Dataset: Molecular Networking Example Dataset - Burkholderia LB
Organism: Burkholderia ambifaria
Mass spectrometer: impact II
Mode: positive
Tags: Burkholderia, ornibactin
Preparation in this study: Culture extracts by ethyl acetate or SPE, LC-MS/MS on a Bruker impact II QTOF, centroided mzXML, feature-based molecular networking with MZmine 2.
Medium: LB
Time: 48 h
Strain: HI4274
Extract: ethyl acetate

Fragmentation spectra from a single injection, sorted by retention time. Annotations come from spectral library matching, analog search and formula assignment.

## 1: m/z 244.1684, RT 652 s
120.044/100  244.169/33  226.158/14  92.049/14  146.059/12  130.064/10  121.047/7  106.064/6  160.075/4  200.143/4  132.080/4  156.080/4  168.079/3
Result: Ion formula C16H22NO+; adduct and structure open.
Fragment ions: 244.169 C16H22NO+ (precursor); 226.158 C16H20N+ (H2O lost); 200.143 C14H18N+ (C2H4O lost); 160.075 C10H10NO+ (C6H12 lost); 146.059 C9H8NO+ (C7H14 lost); 132.080 C9H10N+; 130.064 C9H8N+; 120.044 C7H6NO+; 106.064 C7H8N+; 92.049 C6H6N+

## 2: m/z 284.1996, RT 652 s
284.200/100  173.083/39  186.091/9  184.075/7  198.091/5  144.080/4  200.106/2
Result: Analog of Schinifoline (CCCCCCCc1cc(=O)c2ccccc2n1C); mass difference +26.0157, +C2H2. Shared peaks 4, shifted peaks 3. So [M+H]+ of C19H25NO. Likely change: C2H2 more (two carbons and a double bond). The formula is firmer than the structure.
Fragment ions: 284.200 C19H26NO+ (precursor); 200.106 C13H14NO+ (C6H12 lost); 198.091 C13H12NO+ (C6H14 lost); 186.091 C12H12NO+ (C7H14 lost); 184.075 C12H10NO+; 144.080 C10H10N+

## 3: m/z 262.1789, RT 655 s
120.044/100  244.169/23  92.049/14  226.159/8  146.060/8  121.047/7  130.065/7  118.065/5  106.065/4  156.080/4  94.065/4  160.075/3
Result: Ion formula C16H24NO2+; adduct and structure open.
Fragment ions: 244.169 C16H22NO+ (H2O lost); 226.159 C16H20N+ (2 H2O lost); 146.060 C9H8NO+; 130.065 C9H8N+; 120.044 C7H6NO+; 118.065 C8H8N+; 106.065 C7H8N+; 92.049 C6H6N+

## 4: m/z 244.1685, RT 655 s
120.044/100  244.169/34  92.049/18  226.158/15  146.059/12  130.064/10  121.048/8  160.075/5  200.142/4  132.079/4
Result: Ion formula C16H22NO+; adduct and structure open.
Fragment ions: 244.169 C16H22NO+ (precursor); 226.158 C16H20N+ (H2O lost); 160.075 C10H10NO+ (C6H12 lost); 146.059 C9H8NO+ (C7H14 lost); 130.064 C9H8N+; 120.044 C7H6NO+; 92.049 C6H6N+

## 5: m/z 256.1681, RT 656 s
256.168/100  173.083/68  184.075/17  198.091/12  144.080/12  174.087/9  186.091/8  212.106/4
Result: Putatively 2-(2-Heptenyl)-3-methyl-4-quinolinol (C17H21NO, [M+H]+): C(C=CCc1[nH]c2ccccc2c(=O)c1C)CCC.
Fragment ions: 256.168 C17H22NO+ (precursor); 212.106 C14H14NO+ (C3H8 lost); 198.091 C13H12NO+ (C4H10 lost); 186.091 C12H12NO+ (C5H10 lost); 184.075 C12H10NO+ (C5H12 lost); 144.080 C10H10N+

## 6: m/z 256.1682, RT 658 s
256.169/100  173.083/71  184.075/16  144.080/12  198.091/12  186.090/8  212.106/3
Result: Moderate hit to 2-(2-Heptenyl)-3-methyl-4-quinolinol, CCCCC=CCc1[nH]c2ccccc2c(=O)c1C; C17H21NO as [M+H]+. The formula is firmer than the structure.
Fragment ions: 256.169 C17H22NO+ (precursor); 212.106 C14H14NO+ (C3H8 lost); 198.091 C13H12NO+ (C4H10 lost); 186.090 C12H12NO+ (C5H10 lost); 184.075 C12H10NO+ (C5H12 lost); 144.080 C10H10N+

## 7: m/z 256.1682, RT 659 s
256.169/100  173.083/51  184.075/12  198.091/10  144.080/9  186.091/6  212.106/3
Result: Tentative: 2-(2-Heptenyl)-3-methyl-4-quinolinol (C17H21NO, [M+H]+), CCCCC=CCc1[nH]c2ccccc2c(=O)c1C, or a close isomer.
Fragment ions: 256.169 C17H22NO+ (precursor); 212.106 C14H14NO+ (C3H8 lost); 198.091 C13H12NO+ (C4H10 lost); 186.091 C12H12NO+ (C5H10 lost); 184.075 C12H10NO+ (C5H12 lost); 144.080 C10H10N+

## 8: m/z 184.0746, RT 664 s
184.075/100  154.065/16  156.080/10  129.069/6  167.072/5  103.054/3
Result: C12H10NO+; most likely C12H9NO as [M+H]+. No structure assigned.
Fragment ions: 184.075 C12H10NO+ (precursor); 156.080 C11H10N+ (CO lost); 154.065 C11H8N+ (CH2O lost); 129.069 C10H9+ (C2HNO lost); 103.054 C8H7+ (C4H3NO lost)

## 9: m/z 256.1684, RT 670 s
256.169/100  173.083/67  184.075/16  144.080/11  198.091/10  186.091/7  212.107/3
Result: Formula C17H21NO, ion [M+H]+. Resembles 2-(2-Heptenyl)-3-methyl-4-quinolinol (CCCCC=CCc1[nH]c2ccccc2c(=O)c1C) but not peak for peak; possibly an isomer.
Fragment ions: 256.169 C17H22NO+ (precursor); 212.107 C14H14NO+ (C3H8 lost); 198.091 C13H12NO+ (C4H10 lost); 186.091 C12H12NO+ (C5H10 lost); 184.075 C12H10NO+ (C5H12 lost); 144.080 C10H10N+

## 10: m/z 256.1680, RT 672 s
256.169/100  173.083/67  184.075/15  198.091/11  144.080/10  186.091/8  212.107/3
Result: Level 3: C17H21NO | [M+H]+ | 2-(2-Heptenyl)-3-methyl-4-quinolinol or isomer | CCCCC=CCc1[nH]c2ccccc2c(=O)c1C.
Fragment ions: 256.169 C17H22NO+ (precursor); 212.107 C14H14NO+ (C3H8 lost); 198.091 C13H12NO+ (C4H10 lost); 186.091 C12H12NO+ (C5H10 lost); 184.075 C12H10NO+ (C5H12 lost); 144.080 C10H10N+

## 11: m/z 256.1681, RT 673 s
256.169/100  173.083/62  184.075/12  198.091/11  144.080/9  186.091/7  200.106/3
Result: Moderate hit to 2-(2-Heptenyl)-3-methyl-4-quinolinol, CCCCC=CCc1[nH]c2ccccc2c(=O)c1C; C17H21NO as [M+H]+. The formula is firmer than the structure.
Fragment ions: 256.169 C17H22NO+ (precursor); 200.106 C13H14NO+ (C4H8 lost); 198.091 C13H12NO+ (C4H10 lost); 186.091 C12H12NO+ (C5H10 lost); 184.075 C12H10NO+ (C5H12 lost); 144.080 C10H10N+

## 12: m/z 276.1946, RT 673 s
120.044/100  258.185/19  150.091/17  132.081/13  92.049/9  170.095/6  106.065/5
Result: C17H26NO2+; most likely C17H25NO2 as [M+H]+. No structure assigned.
Fragment ions: 258.185 C17H24NO+ (H2O lost); 150.091 C9H12NO+; 132.081 C9H10N+; 120.044 C7H6NO+; 106.065 C7H8N+; 92.049 C6H6N+

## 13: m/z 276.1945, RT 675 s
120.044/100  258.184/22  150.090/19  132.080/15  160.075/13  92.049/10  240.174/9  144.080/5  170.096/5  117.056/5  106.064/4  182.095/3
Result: C17H26NO2+; most likely C17H25NO2 as [M+H]+. No structure assigned.
Fragment ions: 258.184 C17H24NO+ (H2O lost); 240.174 C17H22N+ (2 H2O lost); 160.075 C10H10NO+; 150.090 C9H12NO+; 144.080 C10H10N+; 132.080 C9H10N+; 120.044 C7H6NO+; 106.064 C7H8N+; 92.049 C6H6N+

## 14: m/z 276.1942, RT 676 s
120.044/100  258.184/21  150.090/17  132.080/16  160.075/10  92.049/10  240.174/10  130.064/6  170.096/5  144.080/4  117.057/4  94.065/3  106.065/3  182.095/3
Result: C17H26NO2+; most likely C17H25NO2 as [M+H]+. No structure assigned.
Fragment ions: 258.184 C17H24NO+ (H2O lost); 240.174 C17H22N+ (2 H2O lost); 160.075 C10H10NO+; 150.090 C9H12NO+; 144.080 C10H10N+; 132.080 C9H10N+; 130.064 C9H8N+; 120.044 C7H6NO+; 92.049 C6H6N+

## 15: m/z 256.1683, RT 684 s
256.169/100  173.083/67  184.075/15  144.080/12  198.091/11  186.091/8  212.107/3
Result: Tentative: 2-(2-Heptenyl)-3-methyl-4-quinolinol (C17H21NO, [M+H]+), CCCCC=CCc1[nH]c2ccccc2c(=O)c1C, or a close isomer.
Fragment ions: 256.169 C17H22NO+ (precursor); 212.107 C14H14NO+ (C3H8 lost); 198.091 C13H12NO+ (C4H10 lost); 186.091 C12H12NO+ (C5H10 lost); 184.075 C12H10NO+ (C5H12 lost); 144.080 C10H10N+

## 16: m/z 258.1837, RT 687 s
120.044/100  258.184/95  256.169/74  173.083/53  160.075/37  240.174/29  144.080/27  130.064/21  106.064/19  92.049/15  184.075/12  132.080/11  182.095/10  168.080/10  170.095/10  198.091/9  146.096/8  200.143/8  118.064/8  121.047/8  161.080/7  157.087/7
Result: Ion formula C17H24NO+; adduct and structure open.
Fragment ions: 258.184 C17H24NO+ (precursor); 240.174 C17H22N+ (H2O lost); 200.143 C14H18N+ (C3H6O lost); 170.095 C12H12N+ (C5H12O lost); 160.075 C10H10NO+ (C7H14 lost); 146.096 C10H12N+; 144.080 C10H10N+; 132.080 C9H10N+; 130.064 C9H8N+; 120.044 C7H6NO+; 118.064 C8H8N+; 106.064 C7H8N+; 92.049 C6H6N+

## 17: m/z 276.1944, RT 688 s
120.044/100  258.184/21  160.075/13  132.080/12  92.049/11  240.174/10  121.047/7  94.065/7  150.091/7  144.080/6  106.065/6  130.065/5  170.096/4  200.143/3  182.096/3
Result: C17H26NO2+; most likely C17H25NO2 as [M+H]+. No structure assigned.
Fragment ions: 258.184 C17H24NO+ (H2O lost); 240.174 C17H22N+ (2 H2O lost); 160.075 C10H10NO+; 150.091 C9H12NO+; 144.080 C10H10N+; 132.080 C9H10N+; 130.065 C9H8N+; 120.044 C7H6NO+; 106.065 C7H8N+; 94.065 C6H8N+; 92.049 C6H6N+

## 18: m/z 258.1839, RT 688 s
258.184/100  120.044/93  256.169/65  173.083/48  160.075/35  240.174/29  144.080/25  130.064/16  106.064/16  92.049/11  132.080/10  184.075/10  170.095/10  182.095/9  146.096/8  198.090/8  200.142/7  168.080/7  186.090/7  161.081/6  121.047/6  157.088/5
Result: Ion formula C17H24NO+; adduct and structure open.
Fragment ions: 258.184 C17H24NO+ (precursor); 240.174 C17H22N+ (H2O lost); 200.142 C14H18N+ (C3H6O lost); 186.090 C12H12NO+ (C5H12 lost); 170.095 C12H12N+ (C5H12O lost); 160.075 C10H10NO+ (C7H14 lost); 146.096 C10H12N+; 144.080 C10H10N+; 132.080 C9H10N+; 130.064 C9H8N+; 120.044 C7H6NO+; 106.064 C7H8N+; 92.049 C6H6N+

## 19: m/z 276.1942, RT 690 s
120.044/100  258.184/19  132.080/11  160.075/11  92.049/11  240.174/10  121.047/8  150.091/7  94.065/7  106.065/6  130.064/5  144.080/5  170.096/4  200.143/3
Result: C17H26NO2+; most likely C17H25NO2 as [M+H]+. No structure assigned.
Fragment ions: 258.184 C17H24NO+ (H2O lost); 240.174 C17H22N+ (2 H2O lost); 160.075 C10H10NO+; 150.091 C9H12NO+; 144.080 C10H10N+; 132.080 C9H10N+; 130.064 C9H8N+; 120.044 C7H6NO+; 106.065 C7H8N+; 94.065 C6H8N+; 92.049 C6H6N+

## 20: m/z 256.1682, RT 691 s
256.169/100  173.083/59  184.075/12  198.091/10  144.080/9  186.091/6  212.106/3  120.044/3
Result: [M+H]+ of C17H21NO. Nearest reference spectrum 2-(2-Heptenyl)-3-methyl-4-quinolinol, CCCCC=CCc1[nH]c2ccccc2c(=O)c1C; the fit is partial, so an isomer is as likely.
Fragment ions: 256.169 C17H22NO+ (precursor); 212.106 C14H14NO+ (C3H8 lost); 198.091 C13H12NO+ (C4H10 lost); 186.091 C12H12NO+ (C5H10 lost); 184.075 C12H10NO+ (C5H12 lost); 144.080 C10H10N+

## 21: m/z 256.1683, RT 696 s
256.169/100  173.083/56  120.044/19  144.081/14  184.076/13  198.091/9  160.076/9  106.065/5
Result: Ion formula C17H22NO+; adduct and structure open.
Fragment ions: 256.169 C17H22NO+ (precursor); 198.091 C13H12NO+ (C4H10 lost); 184.076 C12H10NO+ (C5H12 lost); 160.076 C10H10NO+ (C7H12 lost); 144.081 C10H10N+; 120.044 C7H6NO+; 106.065 C7H8N+

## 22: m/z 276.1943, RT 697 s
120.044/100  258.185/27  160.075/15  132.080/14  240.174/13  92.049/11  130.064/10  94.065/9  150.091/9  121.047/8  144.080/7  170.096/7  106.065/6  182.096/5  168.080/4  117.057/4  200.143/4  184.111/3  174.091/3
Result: C17H26NO2+; most likely C17H25NO2 as [M+H]+. No structure assigned.
Fragment ions: 258.185 C17H24NO+ (H2O lost); 240.174 C17H22N+ (2 H2O lost); 160.075 C10H10NO+; 150.091 C9H12NO+; 144.080 C10H10N+; 132.080 C9H10N+; 130.064 C9H8N+; 120.044 C7H6NO+; 106.065 C7H8N+; 94.065 C6H8N+; 92.049 C6H6N+

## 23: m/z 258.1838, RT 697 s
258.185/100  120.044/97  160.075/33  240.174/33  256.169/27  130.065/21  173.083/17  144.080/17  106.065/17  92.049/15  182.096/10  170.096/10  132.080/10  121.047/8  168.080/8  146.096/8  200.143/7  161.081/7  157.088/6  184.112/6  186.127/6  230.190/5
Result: Ion formula C17H24NO+; adduct and structure open.
Fragment ions: 258.185 C17H24NO+ (precursor); 240.174 C17H22N+ (H2O lost); 230.190 C16H24N+ (CO lost); 200.143 C14H18N+ (C3H6O lost); 186.127 C13H16N+ (C4H8O lost); 184.112 C13H14N+ (C4H10O lost); 170.096 C12H12N+ (C5H12O lost); 160.075 C10H10NO+ (C7H14 lost); 146.096 C10H12N+; 144.080 C10H10N+; 132.080 C9H10N+; 130.065 C9H8N+; 120.044 C7H6NO+; 106.065 C7H8N+; 92.049 C6H6N+

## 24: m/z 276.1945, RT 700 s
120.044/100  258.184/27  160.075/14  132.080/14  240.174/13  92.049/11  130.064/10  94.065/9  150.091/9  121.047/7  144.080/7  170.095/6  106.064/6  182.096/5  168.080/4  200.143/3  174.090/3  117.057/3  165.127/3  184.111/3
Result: C17H26NO2+; most likely C17H25NO2 as [M+H]+. No structure assigned.
Fragment ions: 258.184 C17H24NO+ (H2O lost); 240.174 C17H22N+ (2 H2O lost); 160.075 C10H10NO+; 150.091 C9H12NO+; 144.080 C10H10N+; 132.080 C9H10N+; 130.064 C9H8N+; 120.044 C7H6NO+; 106.064 C7H8N+; 94.065 C6H8N+; 92.049 C6H6N+

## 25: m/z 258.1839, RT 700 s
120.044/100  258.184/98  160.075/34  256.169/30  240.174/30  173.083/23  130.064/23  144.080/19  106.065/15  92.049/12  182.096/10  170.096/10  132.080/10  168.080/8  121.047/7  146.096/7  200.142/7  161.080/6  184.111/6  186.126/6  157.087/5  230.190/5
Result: Ion formula C17H24NO+; adduct and structure open.
Fragment ions: 258.184 C17H24NO+ (precursor); 240.174 C17H22N+ (H2O lost); 230.190 C16H24N+ (CO lost); 200.142 C14H18N+ (C3H6O lost); 186.126 C13H16N+ (C4H8O lost); 184.111 C13H14N+ (C4H10O lost); 170.096 C12H12N+ (C5H12O lost); 160.075 C10H10NO+ (C7H14 lost); 146.096 C10H12N+; 144.080 C10H10N+; 132.080 C9H10N+; 130.064 C9H8N+; 120.044 C7H6NO+; 106.065 C7H8N+; 92.049 C6H6N+
